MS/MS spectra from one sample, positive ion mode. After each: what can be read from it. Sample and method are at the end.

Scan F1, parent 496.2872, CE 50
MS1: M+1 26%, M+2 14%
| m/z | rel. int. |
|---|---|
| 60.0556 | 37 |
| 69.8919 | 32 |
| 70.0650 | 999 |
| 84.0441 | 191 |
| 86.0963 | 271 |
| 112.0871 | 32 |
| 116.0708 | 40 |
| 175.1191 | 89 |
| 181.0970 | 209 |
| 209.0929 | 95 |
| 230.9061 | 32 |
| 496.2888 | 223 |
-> The ion is C22H38N7O6+. Likely class: Polypeptides. (p = 0.98). tR 7.1 min.
Peak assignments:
70.0650: C4H8N+
84.0441: C4H6NO+
86.0963: C5H12N+
175.1191: C6H15N4O2+
181.0970: C9H13N2O2+
496.2888: C22H38N7O6+ (precursor)

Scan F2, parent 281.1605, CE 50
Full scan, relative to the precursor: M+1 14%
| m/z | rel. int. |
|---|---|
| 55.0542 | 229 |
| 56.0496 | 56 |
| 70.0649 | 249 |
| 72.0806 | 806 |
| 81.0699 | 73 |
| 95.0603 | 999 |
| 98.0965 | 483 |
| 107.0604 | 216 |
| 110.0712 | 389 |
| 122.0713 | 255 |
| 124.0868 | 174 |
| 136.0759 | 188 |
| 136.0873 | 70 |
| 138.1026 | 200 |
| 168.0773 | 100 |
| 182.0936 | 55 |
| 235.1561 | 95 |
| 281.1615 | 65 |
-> Best ion formula, uncertain: C13H21N4O3+. Likely class: Carboxylic acids and derivatives. (p = 0.69). tR 7.1 min.
Peak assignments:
55.0542: C4H7+
56.0496: C3H6N+
70.0649: C4H8N+
72.0806: C4H10N+
81.0699: C6H9+
95.0603: C5H7N2+
98.0965: C6H12N+
107.0604: C6H7N2+
110.0712: C5H8N3+
122.0713: C6H8N3+
124.0868: C6H10N3+
136.0759: C8H10NO+
136.0873: C7H10N3+
138.1026: C7H12N3+
168.0773: C7H10N3O2+
281.1615: C13H21N4O3+ (precursor)

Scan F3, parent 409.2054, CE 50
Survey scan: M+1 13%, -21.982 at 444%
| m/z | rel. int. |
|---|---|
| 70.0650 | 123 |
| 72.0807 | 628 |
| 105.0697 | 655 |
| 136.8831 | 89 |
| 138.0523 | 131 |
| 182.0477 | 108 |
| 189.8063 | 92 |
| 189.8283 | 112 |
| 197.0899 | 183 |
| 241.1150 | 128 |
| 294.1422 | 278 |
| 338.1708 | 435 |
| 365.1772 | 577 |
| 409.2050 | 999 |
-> Ion C17H30N4NaO6+, likely [M+Na]+ of C17H30N4O6; structure open. (p = 0.98). tR 7.1 min.
Peak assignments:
70.0650: C4H8N+
72.0807: C4H10N+
105.0697: C8H9+
138.0523: C5H9NNaO2+
182.0477: C11H6N2O+•
197.0899: C7H14N2NaO3+
294.1422: C12H21N3NaO4+
338.1708: C16H24N3O5+ loss of CH6NNaO
409.2050: C17H30N4NaO6+ (precursor)
Chance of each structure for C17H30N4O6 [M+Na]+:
CC(NC(=O)C1CCCN1C(=O)C(NC(=O)C(N)C(C)C)C(C)O)C(=O)O (in silico): 0.13
CC(C)C(NC(=O)C(N)C(C)O)C(=O)N1CCCC1C(=O)N(C)CC(=O)O: 0.07
none of these: 0.80

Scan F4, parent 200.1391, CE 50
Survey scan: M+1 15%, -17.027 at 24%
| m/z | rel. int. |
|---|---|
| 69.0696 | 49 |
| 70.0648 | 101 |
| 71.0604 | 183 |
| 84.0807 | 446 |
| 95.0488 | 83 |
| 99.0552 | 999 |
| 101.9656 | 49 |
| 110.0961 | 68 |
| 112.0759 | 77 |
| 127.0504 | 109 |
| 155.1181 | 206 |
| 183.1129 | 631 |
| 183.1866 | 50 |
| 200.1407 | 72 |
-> The ion is C9H18N3O2+. Likely class: Carboxylic acids and derivatives. (p = 0.99). tR 7.1 min.
Peak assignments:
69.0696: C5H9+
70.0648: C4H8N+
71.0604: C3H7N2+
84.0807: C5H10N+
95.0488: C6H7O+
99.0552: C4H7N2O+
110.0961: C7H12N+ loss of C2H6N2O2
112.0759: C6H10NO+ loss of C3H8N2O
127.0504: C5H7N2O2+ loss of C4H11N
155.1181: C8H15N2O+ loss of CH3NO
183.1129: C9H15N2O2+ loss of NH3
200.1407: C9H18N3O2+ (precursor)
Chance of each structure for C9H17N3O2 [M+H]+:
3-(4-aminobutyl)-6-methylpiperazine-2,5-dione, CC1NC(=O)C(CCCCN)NC1=O: 0.27
none of these: 0.73

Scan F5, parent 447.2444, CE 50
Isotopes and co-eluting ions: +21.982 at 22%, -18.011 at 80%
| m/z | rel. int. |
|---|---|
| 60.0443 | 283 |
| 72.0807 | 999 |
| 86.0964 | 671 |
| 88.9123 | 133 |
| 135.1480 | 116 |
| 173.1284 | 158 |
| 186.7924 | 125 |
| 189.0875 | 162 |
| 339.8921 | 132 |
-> Ion C19H35N4O8+, likely [M+H]+ of C19H34N4O8; structure open. (p = 0.95). tR 7.1 min.
Peak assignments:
60.0443: C2H6NO+
72.0807: C4H10N+
86.0964: C5H12N+
173.1284: C8H17N2O2+
189.0875: C7H13N2O4+

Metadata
Source: Escherichia coli
Instrument: Thermo Orbitrap Exploris 240
Sample metadata: treatment: untreated growth control; material: culture supernatant; strain: clinical isolate; time: 2 h; timepoint: 2h; sample source: E coli bacteria medium supernatant
Dataset: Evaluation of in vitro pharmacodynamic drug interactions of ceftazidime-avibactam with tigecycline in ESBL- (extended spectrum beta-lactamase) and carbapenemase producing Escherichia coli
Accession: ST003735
